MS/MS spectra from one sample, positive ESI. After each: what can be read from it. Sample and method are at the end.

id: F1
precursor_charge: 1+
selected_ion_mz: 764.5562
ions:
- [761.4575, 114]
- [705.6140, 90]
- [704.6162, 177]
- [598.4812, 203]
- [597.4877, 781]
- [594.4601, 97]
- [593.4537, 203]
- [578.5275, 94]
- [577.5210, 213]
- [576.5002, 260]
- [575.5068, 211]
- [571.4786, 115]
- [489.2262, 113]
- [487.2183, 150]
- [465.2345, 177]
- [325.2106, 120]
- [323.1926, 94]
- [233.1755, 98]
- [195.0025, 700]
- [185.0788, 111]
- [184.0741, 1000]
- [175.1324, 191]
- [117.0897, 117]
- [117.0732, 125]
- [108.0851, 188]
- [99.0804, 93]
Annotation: Level 3: PC O-36:6 | C44H78NO7P | [M+H]+. Retention 10.2 min.
Annotated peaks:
593.4537 = C32H66O7P+
577.5210 = C37H69O4+
576.5002 = C36H66NO4+
233.1755 = C12H25O4+
184.0741 = C5H15NO4P+
175.1324 = C9H19O3+
99.0804 = C6H11O+

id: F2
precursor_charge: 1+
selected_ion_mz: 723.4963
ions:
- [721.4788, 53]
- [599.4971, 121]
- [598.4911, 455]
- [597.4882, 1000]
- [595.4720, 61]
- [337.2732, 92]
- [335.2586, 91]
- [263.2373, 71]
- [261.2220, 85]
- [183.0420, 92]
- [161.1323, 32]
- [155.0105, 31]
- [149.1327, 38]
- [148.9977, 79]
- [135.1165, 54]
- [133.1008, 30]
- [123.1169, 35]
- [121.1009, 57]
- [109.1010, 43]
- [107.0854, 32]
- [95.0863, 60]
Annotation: Likely formula C41H71O8P ([M+H]+, ion C41H72O8P+). Retention 10.3 min.
Annotated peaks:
337.2732 = C21H37O3+
335.2586 = C21H35O3+
263.2373 = C18H31O+
261.2220 = C18H29O+
183.0420 = C5H12O5P+
135.1165 = C10H15+
121.1009 = C9H13+
109.1010 = C8H13+
95.0863 = C7H11+
Chance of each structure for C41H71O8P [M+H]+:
CCC=CCC=CCC=CCCCCCCCC(=O)OC(COC(=O)CCCCCCCC=CCC=CCCCCC)COP(=O)(O)OCC: 0.47
other: 0.53

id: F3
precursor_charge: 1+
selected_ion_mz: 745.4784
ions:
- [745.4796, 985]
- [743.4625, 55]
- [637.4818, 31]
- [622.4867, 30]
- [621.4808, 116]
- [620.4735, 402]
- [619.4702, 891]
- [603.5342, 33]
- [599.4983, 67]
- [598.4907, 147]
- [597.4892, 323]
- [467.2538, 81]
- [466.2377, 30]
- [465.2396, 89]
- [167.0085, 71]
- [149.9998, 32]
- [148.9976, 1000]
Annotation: Likely formula C41H71O8P ([M+Na]+, ion C41H71NaO8P+). Retention 10.3 min.
Annotated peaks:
745.4796 = C41H71NaO8P+ precursor
167.0085 = C2H9NaO5P+
148.9976 = C2H7NaO4P+
Chance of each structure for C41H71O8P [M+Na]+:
CCC=CCC=CCC=CCCCCCCCC(=O)OC(COC(=O)CCCCCCCC=CCC=CCCCCC)COP(=O)(O)OCC: 0.30
other: 0.70

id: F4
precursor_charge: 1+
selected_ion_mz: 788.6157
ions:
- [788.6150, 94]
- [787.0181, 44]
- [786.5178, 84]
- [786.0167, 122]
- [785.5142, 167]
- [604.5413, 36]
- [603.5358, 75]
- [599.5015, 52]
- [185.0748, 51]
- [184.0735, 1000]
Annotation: PC 36:1, C44H86NO8P, [M+H]+; phosphatidylcholine by its class-specific fragments. Retention 10.6 min.
Annotated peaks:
788.6150 = C44H87NO8P+ precursor
603.5358 = C39H71O4+
184.0735 = C5H15NO4P+

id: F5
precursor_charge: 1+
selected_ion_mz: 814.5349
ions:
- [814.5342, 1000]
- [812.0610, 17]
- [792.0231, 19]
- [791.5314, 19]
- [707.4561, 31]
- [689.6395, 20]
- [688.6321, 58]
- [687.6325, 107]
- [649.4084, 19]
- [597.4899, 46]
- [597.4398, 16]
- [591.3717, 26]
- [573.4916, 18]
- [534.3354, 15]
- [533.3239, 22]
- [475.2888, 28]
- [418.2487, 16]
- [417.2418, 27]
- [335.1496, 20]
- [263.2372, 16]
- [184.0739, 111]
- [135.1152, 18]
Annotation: Precursor ion composition C47H77NO8P+; no structure assigned. Retention 10.7 min.
Annotated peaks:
814.5342 = C47H77NO8P+ precursor
597.4899 = C39H65O4+
534.3354 = C30H49NO5P+
418.2487 = C24H37NO3P+
263.2372 = C18H31O+
184.0739 = C5H15NO4P+

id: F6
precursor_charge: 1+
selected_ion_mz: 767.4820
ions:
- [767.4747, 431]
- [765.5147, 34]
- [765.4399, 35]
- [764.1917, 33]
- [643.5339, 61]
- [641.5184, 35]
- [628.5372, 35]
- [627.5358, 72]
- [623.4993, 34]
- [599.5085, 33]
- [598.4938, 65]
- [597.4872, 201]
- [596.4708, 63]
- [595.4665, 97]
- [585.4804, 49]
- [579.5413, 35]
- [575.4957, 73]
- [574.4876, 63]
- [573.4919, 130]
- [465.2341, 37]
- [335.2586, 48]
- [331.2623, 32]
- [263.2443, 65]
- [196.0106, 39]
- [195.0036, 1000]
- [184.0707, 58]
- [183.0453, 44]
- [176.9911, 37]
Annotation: Best formula C40H73O10P as [M+Na]+; not identified further. Retention 10.9 min.
Annotated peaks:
767.4747 = C40H73NaO10P+ precursor
627.5358 = C39H72NaO4+
335.2586 = C21H35O3+
195.0036 = C3H9NaO6P+

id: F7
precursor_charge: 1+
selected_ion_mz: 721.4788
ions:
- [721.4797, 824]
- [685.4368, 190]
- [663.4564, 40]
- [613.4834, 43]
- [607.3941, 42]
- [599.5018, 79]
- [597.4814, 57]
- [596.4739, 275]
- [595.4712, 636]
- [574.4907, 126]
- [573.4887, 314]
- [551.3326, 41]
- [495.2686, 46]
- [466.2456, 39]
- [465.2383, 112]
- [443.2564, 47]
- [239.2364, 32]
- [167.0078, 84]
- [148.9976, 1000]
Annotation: Likely formula C39H71O8P ([M+Na]+, ion C39H71NaO8P+). Retention 11.9 min.
Annotated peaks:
721.4797 = C39H71NaO8P+ precursor
599.5018 = C37H68NaO4+
597.4814 = C37H66NaO4+
465.2383 = C23H39NaO6P+
443.2564 = C23H40O6P+
167.0078 = C2H9NaO5P+
148.9976 = C2H7NaO4P+
Chance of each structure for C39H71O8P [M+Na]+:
CCC=CCC=CCC=CCCCCCCCC(=O)OC(COC(=O)CCCCCCCCCCCCCCC)COP(=O)(O)OCC: 0.30
CCC=CCC=CCC=CCCCCCCCC(=O)OCC(COP(=O)(O)OCC)OC(=O)CCCCCCCCCCCCCCC (in silico): 0.06
CCCCC=CCCCCCCCC(=O)OCC(COP(=O)(O)OCC)OC(=O)CCCCCCCCCC=CCC=CCCCCC: 0.05
other: 0.59

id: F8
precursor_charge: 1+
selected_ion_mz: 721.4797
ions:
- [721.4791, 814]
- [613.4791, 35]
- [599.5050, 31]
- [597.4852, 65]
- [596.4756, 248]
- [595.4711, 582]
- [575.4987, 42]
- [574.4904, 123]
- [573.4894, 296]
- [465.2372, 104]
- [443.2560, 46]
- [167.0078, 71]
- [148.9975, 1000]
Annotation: Likely formula C39H71O8P ([M+Na]+, ion C39H71NaO8P+). Likely class: Glycerophospholipids. Retention 12.4 min.
Annotated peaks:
721.4791 = C39H71NaO8P+ precursor
597.4852 = C37H66NaO4+
573.4894 = C37H65O4+
465.2372 = C23H39NaO6P+
167.0078 = C2H9NaO5P+
148.9975 = C2H7NaO4P+
Chance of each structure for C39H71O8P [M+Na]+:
CCC=CCC=CCC=CCCCCCCCC(=O)OC(COC(=O)CCCCCCCCCCCCCCC)COP(=O)(O)OCC: 0.30
CCC=CCC=CCC=CCCCCCCCC(=O)OCC(COP(=O)(O)OCC)OC(=O)CCCCCCCCCCCCCCC (in silico): 0.06
CCCCC=CCCCCCCCC(=O)OCC(COP(=O)(O)OCC)OC(=O)CCCCCCCCCC=CCC=CCCCCC: 0.05
other: 0.59

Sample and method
Mass spectrometer: maXis
Method: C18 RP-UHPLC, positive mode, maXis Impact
Run type: blank
Title: GFOP - Food - Plate12 fruit vegetable
Tags: Global FoodOmics, food, fruit, vegetable, GFOP, metabolome
